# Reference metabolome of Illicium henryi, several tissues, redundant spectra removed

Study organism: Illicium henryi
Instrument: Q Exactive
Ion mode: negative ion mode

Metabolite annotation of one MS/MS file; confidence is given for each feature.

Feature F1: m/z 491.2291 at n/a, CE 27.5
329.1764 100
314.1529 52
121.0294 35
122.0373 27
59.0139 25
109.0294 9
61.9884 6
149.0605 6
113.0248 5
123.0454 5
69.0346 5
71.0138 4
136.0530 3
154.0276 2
Ion C26H35O9-, likely [M-H]- of C26H36O9; structure open. Estimated probability 0.99.
Peak formulas, by exact mass: 329.1764 C20H25O4- (C6H10O5 lost) | 314.1529 C19H22O4-• | 149.0605 C9H9O2- | 123.0454 C7H7O2- | 122.0373 C7H6O2-• | 121.0294 C7H5O2- | 113.0248 C5H5O3- | 109.0294 C6H5O2- | 71.0138 C3H3O2- | 69.0346 C4H5O- | 59.0139 C2H3O2-

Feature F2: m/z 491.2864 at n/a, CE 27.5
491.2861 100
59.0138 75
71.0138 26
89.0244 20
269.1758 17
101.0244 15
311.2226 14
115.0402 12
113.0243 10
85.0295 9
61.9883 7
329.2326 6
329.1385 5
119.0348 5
Ion C24H43O10-, likely [M-H]- of C24H44O10; structure open. Likely class: Fatty Acyls. Estimated probability 0.96.
Peak formulas, by exact mass: 491.2861 C24H43O10- (precursor) | 311.2226 C18H31O4- (C6H12O6 lost) | 269.1758 C15H25O4- | 119.0348 C4H7O4- | 115.0402 C5H7O3- | 113.0243 C5H5O3- | 101.0244 C4H5O3- | 89.0244 C3H5O3- | 85.0295 C4H5O2- | 71.0138 C3H3O2- | 59.0138 C2H3O2-

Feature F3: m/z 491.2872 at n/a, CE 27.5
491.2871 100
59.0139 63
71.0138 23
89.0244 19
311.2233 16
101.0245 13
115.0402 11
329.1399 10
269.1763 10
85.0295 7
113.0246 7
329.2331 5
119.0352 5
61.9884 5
Ion C24H43O10-, likely [M-H]- of C24H44O10; structure open. Likely class: Fatty Acyls. Estimated probability 0.96.
Peak formulas, by exact mass: 491.2871 C24H43O10- (precursor) | 329.2331 C18H33O5- (C6H10O5 lost) | 311.2233 C18H31O4- (C6H12O6 lost) | 269.1763 C15H25O4- | 119.0352 C4H7O4- | 115.0402 C5H7O3- | 113.0246 C5H5O3- | 101.0245 C4H5O3- | 89.0244 C3H5O3- | 85.0295 C4H5O2- | 71.0138 C3H3O2- | 59.0139 C2H3O2-
